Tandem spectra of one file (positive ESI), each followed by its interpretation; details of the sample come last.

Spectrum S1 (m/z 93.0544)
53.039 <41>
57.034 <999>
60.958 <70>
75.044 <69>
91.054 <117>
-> Likely formula C3H8O3 ([M+H]+, ion C3H9O3+). Likely class: Organooxygen compounds. It comes off at 39 s.
Structure candidates for C3H8O3 [M+H]+, most likely first: Glycerol, OCC(O)CO, p=0.62; not listed, p=0.38

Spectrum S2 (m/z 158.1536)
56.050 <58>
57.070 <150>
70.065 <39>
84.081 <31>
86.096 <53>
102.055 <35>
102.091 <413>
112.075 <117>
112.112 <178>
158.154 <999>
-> Peaks explained: 112.112 C7H14N+, 102.091 C5H12NO+, 86.096 C5H12N+, 70.065 C4H8N+, 57.070 C4H9+, 56.050 C3H6N+. Likely formula C9H19NO ([M+H]+, ion C9H20NO+). It comes off at 163 s.
Structure candidates for C9H19NO [M+H]+, most likely first: N,N-dibutylformamide, CCCCN(C=O)CCCC, p=0.12; N-(2-methylpropyl)pentanamide, CCCCC(=O)NCC(C)C, p=0.04; not listed, p=0.84

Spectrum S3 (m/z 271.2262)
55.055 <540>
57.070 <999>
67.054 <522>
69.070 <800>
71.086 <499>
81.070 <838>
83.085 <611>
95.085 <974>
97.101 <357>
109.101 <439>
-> Ion formula C16H31O3+; adduct and structure open. It comes off at 88 s.

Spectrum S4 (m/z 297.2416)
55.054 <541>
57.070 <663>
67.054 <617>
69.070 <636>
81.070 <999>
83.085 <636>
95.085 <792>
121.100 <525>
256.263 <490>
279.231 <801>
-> Main product ions: 279.231 C18H31O2+, 95.085 C7H11+, 81.070 C6H9+. Ion formula C18H33O3+; adduct and structure open. It comes off at 154 s.

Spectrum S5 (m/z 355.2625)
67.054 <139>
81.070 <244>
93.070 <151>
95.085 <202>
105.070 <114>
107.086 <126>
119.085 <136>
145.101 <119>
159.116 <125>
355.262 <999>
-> Ion formula C24H35O2+; adduct and structure open. Likely class: Steroids and steroid derivatives. It comes off at 164 s.
Structure candidates for C24H38O4 [M+H-2H2O]+, most likely first: Apocholic acid, CC(CCC(=O)O)C1CCC2=C3CCC4CC(O)CCC4(C)C3CC(O)C21C, p=0.33; CC(CCC(=O)O)C1CCC2C3C(O)CC4CCC=CC4(C)C3CC(O)C12C, p=0.11; not listed, p=0.56

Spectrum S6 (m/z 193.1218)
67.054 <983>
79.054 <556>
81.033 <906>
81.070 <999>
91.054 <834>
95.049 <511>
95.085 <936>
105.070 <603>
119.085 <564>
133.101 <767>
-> Fragments: 95.085 C7H11+, 81.070 C6H9+, 67.054 C5H7+. Precursor ion composition C12H17O2+; no structure assigned. It comes off at 11 s.

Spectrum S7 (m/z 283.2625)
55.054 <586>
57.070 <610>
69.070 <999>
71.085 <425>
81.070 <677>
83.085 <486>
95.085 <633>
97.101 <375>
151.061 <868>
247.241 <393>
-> Ion formula C18H35O2+; adduct and structure open. It comes off at 86 s.

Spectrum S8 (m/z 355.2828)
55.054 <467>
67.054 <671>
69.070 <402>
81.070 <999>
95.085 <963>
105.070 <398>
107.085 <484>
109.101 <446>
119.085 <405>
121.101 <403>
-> Ion formula C21H39O4+; adduct and structure open. It comes off at 37 s.

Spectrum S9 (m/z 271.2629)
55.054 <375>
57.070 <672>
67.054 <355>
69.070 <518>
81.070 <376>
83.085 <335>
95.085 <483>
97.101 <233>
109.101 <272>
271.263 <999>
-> Likely formula C17H34O2 ([M+H]+, ion C17H35O2+). Likely class: Fatty Acyls. It comes off at 58 s.

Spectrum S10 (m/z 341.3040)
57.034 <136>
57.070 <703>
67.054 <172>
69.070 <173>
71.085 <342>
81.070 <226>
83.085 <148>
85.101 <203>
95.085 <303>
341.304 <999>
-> Ion formula C21H41O3+; adduct and structure open. It comes off at 7 s.

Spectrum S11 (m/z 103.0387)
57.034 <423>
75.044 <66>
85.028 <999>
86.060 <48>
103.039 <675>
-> Fragment formulas: 85.028 C4H5O2+, 57.034 C3H5O+. Likely formula C4H6O3 ([M+H]+, ion C4H7O3+). It comes off at 1 s.
Structure candidates for C4H6O3 [M+H]+, most likely first: 2-Oxobutyric acid, CCC(=O)C(=O)O, p=0.12; 3-hydroxy-2-methoxyprop-2-enal, COC(C=O)=CO, p=0.10; Methyl pyruvate, COC(=O)C(C)=O, p=0.05; Acetoacetic acid, CC(=O)CC(=O)O, p=0.04; not listed, p=0.69

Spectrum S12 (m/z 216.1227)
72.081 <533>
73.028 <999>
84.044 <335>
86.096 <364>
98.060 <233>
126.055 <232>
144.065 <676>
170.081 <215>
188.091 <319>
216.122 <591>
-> Assigned ions: 144.065 C6H10NO3+, 73.028 C3H5O2+. Ion formula C10H18NO4+; adduct and structure open. It comes off at 8 s.

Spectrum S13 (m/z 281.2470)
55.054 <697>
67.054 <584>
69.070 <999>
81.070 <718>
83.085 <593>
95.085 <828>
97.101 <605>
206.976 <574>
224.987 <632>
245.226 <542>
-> Main product ions: 95.085 C7H11+, 69.070 C5H9+. Tentative: FA 18:2 (C18H32O2, [M+H]+). It comes off at 54 s.

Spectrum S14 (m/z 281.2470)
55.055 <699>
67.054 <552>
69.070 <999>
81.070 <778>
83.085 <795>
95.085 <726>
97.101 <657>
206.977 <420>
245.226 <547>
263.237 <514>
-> Assigned ions: 83.085 C6H11+, 69.070 C5H9+. Ion formula C18H33O2+; adduct and structure open. It comes off at 101 s.

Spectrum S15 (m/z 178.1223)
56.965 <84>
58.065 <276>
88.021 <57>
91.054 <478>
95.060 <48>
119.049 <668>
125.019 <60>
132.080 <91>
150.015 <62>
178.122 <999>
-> Peaks explained: 132.080 C9H10N+, 119.049 C8H7O+, 91.054 C7H7+, 58.065 C3H8N+. Ion formula C11H16NO+; adduct and structure open. It comes off at 16 s.
Structure candidates for C11H16NO [M]+, most likely first: trimethyl(phenacyl)azanium, C[N+](C)(C)CC(=O)c1ccccc1, p=0.31; not listed, p=0.69

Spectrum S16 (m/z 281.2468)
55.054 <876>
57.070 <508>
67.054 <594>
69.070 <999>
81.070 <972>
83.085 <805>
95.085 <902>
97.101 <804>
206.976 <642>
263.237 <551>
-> C18H32O2, [M+H]+: FA 18:2 or an isomer (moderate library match). It comes off at 76 s.

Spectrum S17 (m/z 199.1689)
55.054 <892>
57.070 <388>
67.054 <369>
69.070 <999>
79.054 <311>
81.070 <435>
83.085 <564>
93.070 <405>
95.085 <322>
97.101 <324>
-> Precursor ion composition C12H23O2+; no structure assigned. It comes off at 6 s.

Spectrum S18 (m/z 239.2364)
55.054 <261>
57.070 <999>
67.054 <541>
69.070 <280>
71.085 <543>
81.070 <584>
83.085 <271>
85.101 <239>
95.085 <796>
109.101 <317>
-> Ion formula C16H31O+; adduct and structure open. Likely class: Fatty Acyls. It comes off at 3 s.

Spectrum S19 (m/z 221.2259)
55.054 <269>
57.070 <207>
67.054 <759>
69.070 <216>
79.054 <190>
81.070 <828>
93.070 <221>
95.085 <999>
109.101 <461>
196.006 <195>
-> Fragment formulas: 95.085 C7H11+, 81.070 C6H9+, 67.054 C5H7+. Ion formula C16H29+; adduct and structure open. It comes off at 9 s.

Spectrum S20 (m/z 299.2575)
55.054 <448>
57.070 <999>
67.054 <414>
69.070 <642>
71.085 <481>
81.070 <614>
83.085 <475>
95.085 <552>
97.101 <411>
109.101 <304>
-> Ion formula C18H35O3+; adduct and structure open. It comes off at 48 s.

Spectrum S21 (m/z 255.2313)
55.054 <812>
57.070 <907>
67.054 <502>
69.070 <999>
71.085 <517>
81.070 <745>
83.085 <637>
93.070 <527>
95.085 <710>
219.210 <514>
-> Assigned ions: 81.070 C6H9+, 69.070 C5H9+, 57.070 C4H9+, 55.054 C4H7+. Neutral formula C16H32O3 ([M+H-H2O]+); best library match 16-hydroxypalmitic acid, SMILES C(CCCCCO)CCCCCCCCCC(=O)O. Branching and double-bond position are not determined by this spectrum. It comes off at 40 s.

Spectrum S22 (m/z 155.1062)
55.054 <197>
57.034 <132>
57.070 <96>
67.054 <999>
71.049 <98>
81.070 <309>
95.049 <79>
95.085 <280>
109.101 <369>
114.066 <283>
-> Peaks explained: 109.101 C8H13+, 67.054 C5H7+. Likely formula C9H14O2 ([M+H]+, ion C9H15O2+). It comes off at 3 s.

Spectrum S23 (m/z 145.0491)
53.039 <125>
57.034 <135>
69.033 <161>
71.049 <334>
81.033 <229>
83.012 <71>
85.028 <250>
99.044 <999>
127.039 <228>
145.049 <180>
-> Peaks explained: 99.044 C5H7O2+, 85.028 C4H5O2+, 71.049 C4H7O+. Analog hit: Monomethyl glutaric acid | COC(=O)CCCC(=O)O | [M+H-H2O]+ | delta +15.9949 | +O. 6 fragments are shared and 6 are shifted. That gives C6H9O4+. Likely change: an extra oxygen (hydroxylated or oxidized form). Treat the relationship as a lead only. It comes off at 1 s.

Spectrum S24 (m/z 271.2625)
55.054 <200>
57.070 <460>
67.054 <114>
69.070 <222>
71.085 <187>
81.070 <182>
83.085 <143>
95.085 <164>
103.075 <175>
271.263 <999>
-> Likely formula C17H34O2 ([M+H]+, ion C17H35O2+). It comes off at 5 s.
Structure candidates for C17H34O2 [M+H]+, most likely first: Methyl hexadecanoate, CCCCCCCCCCCCCCCC(=O)OC, p=0.19; not listed, p=0.81

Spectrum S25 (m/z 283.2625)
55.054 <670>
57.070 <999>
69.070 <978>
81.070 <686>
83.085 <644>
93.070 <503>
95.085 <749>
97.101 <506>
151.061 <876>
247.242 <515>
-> Lipid FA 18:1 (C18H34O2, [M+H]+), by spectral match. Double-bond position and branching are not determined. It comes off at 111 s.

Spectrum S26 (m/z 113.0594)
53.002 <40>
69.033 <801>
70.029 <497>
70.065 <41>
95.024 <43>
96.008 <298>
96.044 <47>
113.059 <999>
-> Peaks explained: 69.033 C4H5O+, 53.002 C3HO+. Ion formula C6H9O2+; adduct and structure open. It comes off at 157 s.
Structure candidates for C6H10O3 [M+H-H2O]+, most likely first: (Hydroxyethyl)methacrylate, C=C(C)C(=O)OCCO, p=0.31; not listed, p=0.69

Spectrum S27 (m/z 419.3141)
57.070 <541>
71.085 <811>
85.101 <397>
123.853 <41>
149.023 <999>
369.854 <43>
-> Ion formula C26H43O4+; adduct and structure open. It comes off at 64 s.

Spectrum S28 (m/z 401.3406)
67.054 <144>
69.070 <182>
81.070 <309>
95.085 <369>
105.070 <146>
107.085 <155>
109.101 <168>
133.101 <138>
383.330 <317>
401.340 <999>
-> Fragments: 383.330 C27H43O+, 95.085 C7H11+, 81.070 C6H9+, 69.070 C5H9+. Likely formula C27H44O2 ([M+H]+, ion C27H45O2+). It comes off at 7 s.
Structure candidates for C27H44O2 [M+H]+, most likely first: 5alpha-Cholestane-3,6-dione, CC(C)CCCC(C)C1CCC2C3CC(=O)C4CC(=O)CCC4(C)C3CCC12C, p=0.14; CC(C)CCCC(C)C1CCC2C3CCC4(O)C(=O)C=CCC4(C)C3CCC12C, p=0.07; CC(C)CCCC(C)C1CCC2C3C(C=O)=C4CC(O)CCC4(C)C3CCC12C, p=0.04; alfacalcidol, C=C1C(=CC=C2CCCC3(C)C2CCC3C(C)CCCC(C)C)CC(O)CC1O, p=0.04; CC(C)CCCC(C)C1CCC2C3CCC45OC4C(=O)CCC5(C)C3CCC12C, p=0.03; not listed, p=0.68

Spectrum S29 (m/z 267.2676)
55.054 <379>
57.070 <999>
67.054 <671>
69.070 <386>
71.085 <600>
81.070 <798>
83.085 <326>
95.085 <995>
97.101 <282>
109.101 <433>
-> Main product ions: 95.085 C7H11+, 81.070 C6H9+, 57.070 C4H9+. Ion formula C18H35O+; adduct and structure open. It comes off at 5 s.

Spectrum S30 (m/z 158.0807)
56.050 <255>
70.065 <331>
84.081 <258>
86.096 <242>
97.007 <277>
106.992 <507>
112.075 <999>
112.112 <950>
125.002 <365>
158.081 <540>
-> Ion formula C7H12NO3+; adduct and structure open. It comes off at 149 s.

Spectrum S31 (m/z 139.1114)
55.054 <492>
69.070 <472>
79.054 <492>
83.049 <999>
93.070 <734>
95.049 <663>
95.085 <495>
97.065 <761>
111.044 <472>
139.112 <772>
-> Precursor ion composition C9H15O+; no structure assigned. It comes off at 4 s.

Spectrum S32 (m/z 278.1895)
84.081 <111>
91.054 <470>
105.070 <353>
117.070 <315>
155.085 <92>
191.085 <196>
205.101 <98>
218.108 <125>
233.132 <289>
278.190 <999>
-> [M+H]+ of Amitriptyline (C20H23N); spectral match. CN(C)CCC=C1c2ccccc2CCc2ccccc21. It comes off at 154 s.

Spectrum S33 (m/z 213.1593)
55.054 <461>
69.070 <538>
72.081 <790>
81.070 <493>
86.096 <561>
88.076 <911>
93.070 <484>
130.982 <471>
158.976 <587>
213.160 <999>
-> Ion formula C11H21N2O2+; adduct and structure open. It comes off at 40 s.

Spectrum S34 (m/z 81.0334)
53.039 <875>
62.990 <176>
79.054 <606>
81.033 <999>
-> Ion formula C5H5O+; adduct and structure open. It comes off at 12 s.

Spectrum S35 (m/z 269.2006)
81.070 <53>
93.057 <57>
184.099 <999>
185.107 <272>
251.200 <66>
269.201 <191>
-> C18H24N2, [M+H]+: 6PPD or an isomer (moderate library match). CC(C)CC(C)Nc1ccc(Nc2ccccc2)cc1. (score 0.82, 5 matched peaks). It comes off at 158 s.

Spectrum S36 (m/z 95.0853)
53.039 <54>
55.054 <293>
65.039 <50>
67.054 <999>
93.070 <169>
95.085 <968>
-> Ion formula C7H11+; adduct and structure open. It comes off at 10 s.

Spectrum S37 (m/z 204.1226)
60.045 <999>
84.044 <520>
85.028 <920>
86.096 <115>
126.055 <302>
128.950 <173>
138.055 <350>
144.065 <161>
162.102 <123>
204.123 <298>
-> Peaks explained: 85.028 C4H5O2+, 84.044 C4H6NO+, 60.045 C2H6NO+. Ion formula C9H18NO4+; adduct and structure open. It comes off at 17 s.

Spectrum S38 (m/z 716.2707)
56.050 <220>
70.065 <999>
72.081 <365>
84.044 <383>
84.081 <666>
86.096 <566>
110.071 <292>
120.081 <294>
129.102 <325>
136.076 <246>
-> Main product ions: 86.096 C5H12N+, 84.081 C5H10N+, 70.065 C4H8N+. C27H46N3O19+ fits the precursor and fragments; [M+H]+ of C27H45N3O19. Structure not assigned. It comes off at 152 s.

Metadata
Instrument: Q Exactive
Method: C8 reverse phase, positive ESI, Q Exactive Plus, ddMS2
Run type: blank
Dataset: Mice GIMap Stomach Positive
